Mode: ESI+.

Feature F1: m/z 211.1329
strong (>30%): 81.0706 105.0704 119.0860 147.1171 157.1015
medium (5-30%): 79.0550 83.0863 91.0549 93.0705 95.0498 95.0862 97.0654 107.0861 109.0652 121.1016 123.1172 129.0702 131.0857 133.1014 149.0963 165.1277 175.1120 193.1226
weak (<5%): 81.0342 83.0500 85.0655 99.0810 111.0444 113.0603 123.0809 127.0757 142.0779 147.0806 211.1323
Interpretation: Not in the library, but it fragments like FA 12:2;O2 offset by -18.0106 = -H2O. That gives C12H19O3+. The scaffold is a hypothesis. Observed at 5.0 min.
Assigned peaks: 79.0550 = C6H7+; 81.0706 = C6H9+; 83.0500 = C5H7O+; 83.0863 = C6H11+; 85.0655 = C5H9O+; 91.0549 = C7H7+; 93.0705 = C7H9+; 95.0498 = C6H7O+; 95.0862 = C7H11+; 97.0654 = C6H9O+; 99.0810 = C6H11O+; 105.0704 = C8H9+; 107.0861 = C8H11+; 109.0652 = C7H9O+; 113.0603 = C6H9O2+ (loss of C6H10O); 119.0860 = C9H11+ (loss of C3H8O3); 121.1016 = C9H13+ (loss of C3H6O3); 123.0809 = C8H11O+ (loss of C4H8O2); 123.1172 = C9H15+ (loss of C3H4O3); 127.0757 = C7H11O2+ (loss of C5H8O); 129.0702 = C10H9+ (loss of C2H10O3); 133.1014 = C10H13+ (loss of C2H6O3); 147.1171 = C11H15+ (loss of CH2O2 + H2O); 157.1015 = C12H13+ (loss of 3 H2O); 165.1277 = C11H17O+ (loss of CH2O2); 175.1120 = C12H15O+ (loss of 2 H2O); 193.1226 = C12H17O2+ (loss of H2O); 211.1323 = C12H19O3+ precursor

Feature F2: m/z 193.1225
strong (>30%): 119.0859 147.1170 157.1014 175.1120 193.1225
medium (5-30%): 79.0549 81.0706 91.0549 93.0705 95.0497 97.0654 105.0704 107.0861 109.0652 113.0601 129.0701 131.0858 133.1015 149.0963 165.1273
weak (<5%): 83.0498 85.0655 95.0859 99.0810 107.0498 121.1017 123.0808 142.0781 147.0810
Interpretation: The ion is C12H17O2+. May be an in-source fragment. Observed at 5.0 min.
Assigned peaks: 79.0549 = C6H7+; 81.0706 = C6H9+; 91.0549 = C7H7+; 93.0705 = C7H9+; 95.0497 = C6H7O+ (loss of C6H10O); 97.0654 = C6H9O+ (loss of C6H8O); 105.0704 = C8H9+ (loss of C4H8O2); 107.0861 = C8H11+ (loss of C4H6O2); 109.0652 = C7H9O+ (loss of C5H8O); 113.0601 = C6H9O2+ (loss of C6H8); 119.0859 = C9H11+ (loss of C3H6O2); 121.1017 = C9H13+ (loss of C3H4O2); 123.0808 = C8H11O+ (loss of C4H6O); 129.0701 = C10H9+ (loss of C2H8O2); 131.0858 = C10H11+ (loss of C2H6O2); 133.1015 = C10H13+ (loss of C2H4O2); 147.1170 = C11H15+ (loss of CH2O2); 149.0963 = C10H13O+ (loss of C2H4O); 157.1014 = C12H13+ (loss of 2 H2O); 165.1273 = C11H17O+ (loss of CO); 175.1120 = C12H15O+ (loss of H2O); 193.1225 = C12H17O2+ precursor

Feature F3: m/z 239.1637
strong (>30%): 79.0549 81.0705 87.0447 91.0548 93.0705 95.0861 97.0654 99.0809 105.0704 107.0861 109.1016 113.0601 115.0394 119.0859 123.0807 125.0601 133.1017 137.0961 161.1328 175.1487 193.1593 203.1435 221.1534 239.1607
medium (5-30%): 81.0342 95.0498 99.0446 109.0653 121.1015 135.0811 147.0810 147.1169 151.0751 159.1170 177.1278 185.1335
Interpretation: The ion is C14H23O3+. Observed at 5.0 min.
Assigned peaks: 79.0549 = C6H7+; 81.0342 = C5H5O+; 81.0705 = C6H9+; 87.0447 = C4H7O2+; 91.0548 = C7H7+; 93.0705 = C7H9+; 95.0498 = C6H7O+; 95.0861 = C7H11+; 97.0654 = C6H9O+; 99.0446 = C5H7O2+; 99.0809 = C6H11O+; 105.0704 = C8H9+; 107.0861 = C8H11+; 109.0653 = C7H9O+; 109.1016 = C8H13+; 113.0601 = C6H9O2+; 115.0394 = C5H7O3+; 119.0859 = C9H11+; 121.1015 = C9H13+; 123.0807 = C8H11O+; 125.0601 = C7H9O2+; 133.1017 = C10H13+; 135.0811 = C9H11O+; 137.0961 = C9H13O+; 147.1169 = C11H15+ (loss of C3H8O3); 151.0751 = C9H11O2+ (loss of C5H12O); 159.1170 = C12H15+ (loss of C2H8O3); 161.1328 = C12H17+ (loss of C2H6O3); 175.1487 = C13H19+ (loss of CH2O2 + H2O); 177.1278 = C12H17O+ (loss of C2H6O2); 185.1335 = C14H17+ (loss of 3 H2O); 193.1593 = C13H21O+ (loss of CH2O2); 203.1435 = C14H19O+ (loss of 2 H2O); 221.1534 = C14H21O2+ (loss of H2O)

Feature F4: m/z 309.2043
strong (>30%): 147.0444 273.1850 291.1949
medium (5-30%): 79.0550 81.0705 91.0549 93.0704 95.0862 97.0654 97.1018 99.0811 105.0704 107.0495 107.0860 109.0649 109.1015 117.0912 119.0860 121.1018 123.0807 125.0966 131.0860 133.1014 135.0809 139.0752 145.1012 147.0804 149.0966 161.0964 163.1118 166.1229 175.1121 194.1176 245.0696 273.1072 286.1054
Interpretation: The ion is C18H29O4+. Observed at 5.0 min.
Assigned peaks: 79.0550 = C6H7+; 81.0705 = C6H9+; 91.0549 = C7H7+; 93.0704 = C7H9+; 95.0862 = C7H11+; 97.0654 = C6H9O+; 97.1018 = C7H13+; 99.0811 = C6H11O+; 105.0704 = C8H9+; 107.0495 = C7H7O+; 107.0860 = C8H11+; 109.0649 = C7H9O+; 109.1015 = C8H13+; 117.0912 = C6H13O2+; 119.0860 = C9H11+; 121.1018 = C9H13+; 123.0807 = C8H11O+; 125.0966 = C8H13O+; 131.0860 = C10H11+; 133.1014 = C10H13+; 135.0809 = C9H11O+; 139.0752 = C8H11O2+; 145.1012 = C11H13+; 147.0444 = C9H7O2+; 147.0804 = C10H11O+; 149.0966 = C10H13O+; 161.0964 = C11H13O+; 163.1118 = C11H15O+; 175.1121 = C12H15O+; 273.1850 = C18H25O2+ (loss of 2 H2O); 291.1949 = C18H27O3+ (loss of H2O)

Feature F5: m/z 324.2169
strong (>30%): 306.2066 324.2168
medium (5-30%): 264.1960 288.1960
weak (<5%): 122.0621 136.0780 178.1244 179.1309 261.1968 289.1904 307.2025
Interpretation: Ion C18H30NO4+, likely [M+H]+ of C18H29NO4; structure open. Observed at 5.1 min.
Assigned peaks: 264.1960 = C16H26NO2+ (loss of C2H4O2); 288.1960 = C18H26NO2+ (loss of 2 H2O); 306.2066 = C18H28NO3+ (loss of H2O); 324.2168 = C18H30NO4+ precursor

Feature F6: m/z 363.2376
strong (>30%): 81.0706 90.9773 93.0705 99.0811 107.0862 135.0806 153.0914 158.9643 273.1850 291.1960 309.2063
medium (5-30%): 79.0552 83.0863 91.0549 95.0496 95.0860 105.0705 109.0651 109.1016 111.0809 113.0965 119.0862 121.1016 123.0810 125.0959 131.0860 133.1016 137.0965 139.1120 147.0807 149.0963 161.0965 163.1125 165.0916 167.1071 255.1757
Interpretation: Ion C18H35O7+, likely [M+H]+ of C18H34O7; structure open. Observed at 5.1 min.
Assigned peaks: 79.0552 = C6H7+; 81.0706 = C6H9+; 83.0863 = C6H11+; 91.0549 = C7H7+; 93.0705 = C7H9+; 95.0496 = C6H7O+; 95.0860 = C7H11+; 99.0811 = C6H11O+; 105.0705 = C8H9+; 107.0862 = C8H11+; 109.0651 = C7H9O+; 109.1016 = C8H13+; 111.0809 = C7H11O+; 113.0965 = C7H13O+; 119.0862 = C9H11+; 121.1016 = C9H13+; 123.0810 = C8H11O+; 125.0959 = C8H13O+; 131.0860 = C10H11+; 133.1016 = C10H13+; 135.0806 = C9H11O+; 137.0965 = C9H13O+; 139.1120 = C9H15O+; 147.0807 = C10H11O+; 149.0963 = C10H13O+; 153.0914 = C9H13O2+; 161.0965 = C11H13O+; 163.1125 = C11H15O+; 165.0916 = C10H13O2+; 167.1071 = C10H15O2+; 273.1850 = C18H25O2+ (loss of H10O5); 291.1960 = C18H27O3+ (loss of H8O4); 309.2063 = C18H29O4+ (loss of 3 H2O)

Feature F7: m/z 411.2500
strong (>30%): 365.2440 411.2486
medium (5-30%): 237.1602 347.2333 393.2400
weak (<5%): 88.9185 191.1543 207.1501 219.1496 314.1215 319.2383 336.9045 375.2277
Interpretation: The ion is C21H35N2O6+. Class: Carboxylic acids and derivatives. Observed at 5.1 min.
Assigned peaks: 191.1543 = C12H19N2+; 219.1496 = C13H19N2O+; 237.1602 = C13H21N2O2+; 319.2383 = C19H31N2O2+ (loss of C2H4O4); 347.2333 = C20H31N2O3+ (loss of CH2O2 + H2O); 365.2440 = C20H33N2O4+ (loss of CH2O2); 375.2277 = C21H31N2O4+ (loss of 2 H2O); 393.2400 = C21H33N2O5+ (loss of H2O); 411.2486 = C21H35N2O6+ precursor

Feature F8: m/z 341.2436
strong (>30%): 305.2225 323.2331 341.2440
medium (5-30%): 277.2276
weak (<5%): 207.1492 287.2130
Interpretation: The ion is C18H33N2O4+. Observed at 5.1 min.
Assigned peaks: 207.1492 = C12H19N2O+; 277.2276 = C17H29N2O+ (loss of CH2O2 + H2O); 305.2225 = C18H29N2O2+ (loss of 2 H2O); 323.2331 = C18H31N2O3+ (loss of H2O); 341.2440 = C18H33N2O4+ precursor

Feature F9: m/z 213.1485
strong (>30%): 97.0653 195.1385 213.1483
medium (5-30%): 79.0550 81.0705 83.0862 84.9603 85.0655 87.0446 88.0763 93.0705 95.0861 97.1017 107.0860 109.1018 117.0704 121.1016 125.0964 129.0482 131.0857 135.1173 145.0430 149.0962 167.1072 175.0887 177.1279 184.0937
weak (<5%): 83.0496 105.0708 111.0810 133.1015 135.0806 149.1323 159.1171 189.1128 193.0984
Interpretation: The ion is C12H21O3+. Observed at 5.1 min.
Assigned peaks: 79.0550 = C6H7+; 81.0705 = C6H9+; 83.0496 = C5H7O+; 83.0862 = C6H11+; 85.0655 = C5H9O+; 87.0446 = C4H7O2+; 93.0705 = C7H9+; 95.0861 = C7H11+; 97.0653 = C6H9O+; 97.1017 = C7H13+; 105.0708 = C8H9+; 107.0860 = C8H11+; 109.1018 = C8H13+; 111.0810 = C7H11O+; 117.0704 = C9H9+ (loss of C3H12O3); 121.1016 = C9H13+ (loss of C3H8O3); 125.0964 = C8H13O+ (loss of C4H8O2); 131.0857 = C10H11+ (loss of C2H10O3); 133.1015 = C10H13+ (loss of C2H8O3); 135.0806 = C9H11O+ (loss of C3H10O2); 135.1173 = C10H15+ (loss of C2H6O3); 149.0962 = C10H13O+ (loss of C2H8O2); 149.1323 = C11H17+ (loss of CH2O2 + H2O); 159.1171 = C12H15+ (loss of 3 H2O); 167.1072 = C10H15O2+ (loss of C2H6O); 177.1279 = C12H17O+ (loss of 2 H2O); 195.1385 = C12H19O2+ (loss of H2O); 213.1483 = C12H21O3+ precursor

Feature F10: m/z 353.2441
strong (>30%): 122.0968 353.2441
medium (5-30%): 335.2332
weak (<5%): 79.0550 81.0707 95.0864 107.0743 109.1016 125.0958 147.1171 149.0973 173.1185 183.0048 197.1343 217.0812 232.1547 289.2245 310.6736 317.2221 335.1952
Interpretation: Best ion formula, uncertain: C19H33N2O4+. Observed at 5.2 min.
Assigned peaks: 95.0864 = C7H11+; 122.0968 = C8H12N+; 232.1547 = C11H22NO4+; 317.2221 = C19H29N2O2+ (loss of 2 H2O); 335.2332 = C19H31N2O3+ (loss of H2O); 353.2441 = C19H33N2O4+ precursor

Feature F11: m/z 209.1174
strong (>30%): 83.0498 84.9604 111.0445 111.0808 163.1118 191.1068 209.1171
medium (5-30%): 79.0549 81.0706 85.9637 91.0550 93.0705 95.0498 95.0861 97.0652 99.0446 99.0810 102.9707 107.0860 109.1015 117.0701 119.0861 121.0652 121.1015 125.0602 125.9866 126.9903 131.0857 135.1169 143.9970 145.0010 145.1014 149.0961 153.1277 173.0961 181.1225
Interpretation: The ion is C12H17O3+. May be an in-source fragment. Observed at 5.3 min.
Assigned peaks: 79.0549 = C6H7+; 81.0706 = C6H9+; 83.0498 = C5H7O+; 91.0550 = C7H7+; 93.0705 = C7H9+; 95.0498 = C6H7O+; 95.0861 = C7H11+; 97.0652 = C6H9O+; 99.0446 = C5H7O2+; 99.0810 = C6H11O+; 107.0860 = C8H11+; 109.1015 = C8H13+; 111.0445 = C6H7O2+ (loss of C6H10O); 111.0808 = C7H11O+ (loss of C5H6O2); 117.0701 = C9H9+ (loss of C3H8O3); 119.0861 = C9H11+ (loss of C3H6O3); 121.0652 = C8H9O+ (loss of C4H8O2); 121.1015 = C9H13+ (loss of C3H4O3); 125.0602 = C7H9O2+ (loss of C5H8O); 131.0857 = C10H11+ (loss of C2H6O3); 135.1169 = C10H15+ (loss of C2H2O3); 145.1014 = C11H13+ (loss of CH2O2 + H2O); 149.0961 = C10H13O+ (loss of C2H4O2); 153.1277 = C10H17O+ (loss of C2O2); 163.1118 = C11H15O+ (loss of CH2O2); 173.0961 = C12H13O+ (loss of 2 H2O); 181.1225 = C11H17O2+ (loss of CO); 191.1068 = C12H15O2+ (loss of H2O); 209.1171 = C12H17O3+ precursor

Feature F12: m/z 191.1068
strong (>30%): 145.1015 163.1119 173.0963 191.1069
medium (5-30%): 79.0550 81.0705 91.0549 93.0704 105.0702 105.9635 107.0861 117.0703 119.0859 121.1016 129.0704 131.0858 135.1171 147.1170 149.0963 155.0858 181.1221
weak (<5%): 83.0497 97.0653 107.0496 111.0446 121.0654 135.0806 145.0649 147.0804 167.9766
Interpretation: The ion is C12H15O2+. May be an in-source fragment. Possibly an in-source product of F11. Observed at 5.3 min.
Assigned peaks: 79.0550 = C6H7+; 81.0705 = C6H9+; 91.0549 = C7H7+; 93.0704 = C7H9+ (loss of C5H6O2); 97.0653 = C6H9O+ (loss of C6H6O); 105.0702 = C8H9+ (loss of C4H6O2); 107.0861 = C8H11+ (loss of C4H4O2); 117.0703 = C9H9+ (loss of C3H6O2); 119.0859 = C9H11+ (loss of C3H4O2); 121.0654 = C8H9O+ (loss of C4H6O); 121.1016 = C9H13+ (loss of C3H2O2); 129.0704 = C10H9+ (loss of C2H6O2); 131.0858 = C10H11+ (loss of C2H4O2); 135.1171 = C10H15+ (loss of C2O2); 145.0649 = C10H9O+ (loss of C2H6O); 145.1015 = C11H13+ (loss of CH2O2); 147.1170 = C11H15+ (loss of CO2); 149.0963 = C10H13O+ (loss of C2H2O); 155.0858 = C12H11+ (loss of 2 H2O); 163.1119 = C11H15O+ (loss of CO); 173.0963 = C12H13O+ (loss of H2O); 191.1069 = C12H15O2+ precursor

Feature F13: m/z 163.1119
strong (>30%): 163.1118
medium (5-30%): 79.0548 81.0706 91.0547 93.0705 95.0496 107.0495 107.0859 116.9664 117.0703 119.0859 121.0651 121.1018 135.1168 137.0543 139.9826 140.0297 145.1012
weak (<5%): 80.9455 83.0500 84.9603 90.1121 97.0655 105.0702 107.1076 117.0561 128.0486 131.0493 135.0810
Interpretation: The ion is C11H15O+. Observed at 5.3 min.
Assigned peaks: 79.0548 = C6H7+ (loss of C5H8O); 81.0706 = C6H9+ (loss of C5H6O); 83.0500 = C5H7O+ (loss of C6H8); 91.0547 = C7H7+ (loss of C4H8O); 93.0705 = C7H9+ (loss of C4H6O); 95.0496 = C6H7O+ (loss of C5H8); 97.0655 = C6H9O+ (loss of C5H6); 105.0702 = C8H9+ (loss of C3H6O); 107.0495 = C7H7O+ (loss of C4H8); 107.0859 = C8H11+ (loss of C3H4O); 117.0703 = C9H9+ (loss of C2H6O); 119.0859 = C9H11+ (loss of C2H4O); 121.0651 = C8H9O+ (loss of C3H6); 121.1018 = C9H13+ (loss of C2H2O); 135.0810 = C9H11O+ (loss of C2H4); 135.1168 = C10H15+ (loss of CO); 145.1012 = C11H13+ (loss of H2O); 163.1118 = C11H15O+ precursor

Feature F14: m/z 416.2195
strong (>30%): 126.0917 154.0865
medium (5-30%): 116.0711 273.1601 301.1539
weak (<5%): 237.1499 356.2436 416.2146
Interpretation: Ion C22H30N3O5+, likely [M+H]+ of C22H29N3O5; structure open. Observed at 5.3 min.
Assigned peaks: 116.0711 = C5H10NO2+; 126.0917 = C7H12NO+; 154.0865 = C8H12NO2+; 273.1601 = C16H21N2O2+

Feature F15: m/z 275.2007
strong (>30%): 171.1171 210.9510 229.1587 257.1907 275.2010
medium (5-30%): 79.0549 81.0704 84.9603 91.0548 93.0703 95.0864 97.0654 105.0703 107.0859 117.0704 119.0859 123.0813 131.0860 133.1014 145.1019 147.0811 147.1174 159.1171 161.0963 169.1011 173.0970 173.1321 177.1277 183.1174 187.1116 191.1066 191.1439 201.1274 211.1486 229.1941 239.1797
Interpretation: The ion is C18H27O2+. Observed at 5.3 min.
Assigned peaks: 79.0549 = C6H7+; 81.0704 = C6H9+; 91.0548 = C7H7+; 93.0703 = C7H9+; 95.0864 = C7H11+; 97.0654 = C6H9O+; 105.0703 = C8H9+; 107.0859 = C8H11+; 117.0704 = C9H9+; 119.0859 = C9H11+; 123.0813 = C8H11O+; 131.0860 = C10H11+; 133.1014 = C10H13+; 145.1019 = C11H13+; 147.0811 = C10H11O+; 147.1174 = C11H15+; 159.1171 = C12H15+; 161.0963 = C11H13O+; 171.1171 = C13H15+; 173.0970 = C12H13O+; 177.1277 = C12H17O+ (loss of C6H10O); 187.1116 = C13H15O+ (loss of C5H12O); 191.1066 = C12H15O2+ (loss of C6H12); 191.1439 = C13H19O+ (loss of C5H8O); 201.1274 = C14H17O+ (loss of C4H10O); 211.1486 = C16H19+ (loss of C2H8O2); 229.1587 = C16H21O+ (loss of C2H6O); 239.1797 = C18H23+ (loss of 2 H2O); 257.1907 = C18H25O+ (loss of H2O); 275.2010 = C18H27O2+ precursor

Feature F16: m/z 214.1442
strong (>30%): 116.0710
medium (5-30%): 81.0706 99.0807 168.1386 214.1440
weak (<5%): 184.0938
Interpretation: The ion is C11H20NO3+. Class: Carboxylic acids and derivatives. Observed at 5.3 min.
Assigned peaks: 81.0706 = C6H9+; 99.0807 = C6H11O+; 116.0710 = C5H10NO2+ (loss of C6H10O); 168.1386 = C10H18NO+ (loss of CH2O2); 214.1440 = C11H20NO3+ precursor

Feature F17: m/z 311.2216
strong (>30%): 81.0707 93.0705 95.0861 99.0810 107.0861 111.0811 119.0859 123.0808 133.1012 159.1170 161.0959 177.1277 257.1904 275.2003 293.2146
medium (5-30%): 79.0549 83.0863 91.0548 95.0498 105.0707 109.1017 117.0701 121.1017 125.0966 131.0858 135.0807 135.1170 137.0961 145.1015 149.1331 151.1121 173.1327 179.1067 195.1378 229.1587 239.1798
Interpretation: The ion is C18H31O4+. Observed at 5.4 min.
Assigned peaks: 79.0549 = C6H7+; 81.0707 = C6H9+; 83.0863 = C6H11+; 91.0548 = C7H7+; 93.0705 = C7H9+; 95.0498 = C6H7O+; 95.0861 = C7H11+; 99.0810 = C6H11O+; 105.0707 = C8H9+; 107.0861 = C8H11+; 109.1017 = C8H13+; 111.0811 = C7H11O+; 117.0701 = C9H9+; 119.0859 = C9H11+; 121.1017 = C9H13+; 123.0808 = C8H11O+; 125.0966 = C8H13O+; 131.0858 = C10H11+; 133.1012 = C10H13+; 135.0807 = C9H11O+; 135.1170 = C10H15+; 137.0961 = C9H13O+; 145.1015 = C11H13+; 149.1331 = C11H17+; 151.1121 = C10H15O+; 159.1170 = C12H15+; 161.0959 = C11H13O+; 177.1277 = C12H17O+; 179.1067 = C11H15O2+; 195.1378 = C12H19O2+; 229.1587 = C16H21O+ (loss of C2H10O3); 239.1798 = C18H23+ (loss of H8O4); 257.1904 = C18H25O+ (loss of 3 H2O); 275.2003 = C18H27O2+ (loss of 2 H2O)

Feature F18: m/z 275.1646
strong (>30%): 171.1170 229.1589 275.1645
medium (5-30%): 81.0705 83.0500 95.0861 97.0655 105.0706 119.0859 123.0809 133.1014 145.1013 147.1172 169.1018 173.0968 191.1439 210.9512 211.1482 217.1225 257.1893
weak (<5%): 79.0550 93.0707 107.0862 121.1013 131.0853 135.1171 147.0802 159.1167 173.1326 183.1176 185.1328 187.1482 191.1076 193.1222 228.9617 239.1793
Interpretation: The ion is C17H23O3+. Observed at 5.4 min.
Assigned peaks: 79.0550 = C6H7+; 81.0705 = C6H9+; 83.0500 = C5H7O+; 93.0707 = C7H9+; 95.0861 = C7H11+; 97.0655 = C6H9O+; 105.0706 = C8H9+; 107.0862 = C8H11+; 119.0859 = C9H11+; 121.1013 = C9H13+; 123.0809 = C8H11O+; 131.0853 = C10H11+; 133.1014 = C10H13+; 135.1171 = C10H15+; 145.1013 = C11H13+; 147.0802 = C10H11O+; 147.1172 = C11H15+; 159.1167 = C12H15+; 169.1018 = C13H13+; 171.1170 = C13H15+; 173.0968 = C12H13O+; 173.1326 = C13H17+; 183.1176 = C14H15+ (loss of C3H8O3); 185.1328 = C14H17+ (loss of C3H6O3); 187.1482 = C14H19+ (loss of C3H4O3); 191.1076 = C12H15O2+ (loss of C5H8O); 191.1439 = C13H19O+ (loss of C4H4O2); 193.1222 = C12H17O2+ (loss of C5H6O); 211.1482 = C16H19+ (loss of CH2O2 + H2O); 217.1225 = C14H17O2+ (loss of C3H6O); 229.1589 = C16H21O+ (loss of CH2O2); 275.1645 = C17H23O3+ precursor

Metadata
Source: Mus musculus
MS platform: Q Exactive
Study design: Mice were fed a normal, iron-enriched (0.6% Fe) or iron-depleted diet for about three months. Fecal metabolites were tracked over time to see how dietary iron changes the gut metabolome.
Run details: health: healthy; method: C18 reverse phase, positive ESI, Q Exactive; material: feces; extract: methanol-water (4:1)
Title: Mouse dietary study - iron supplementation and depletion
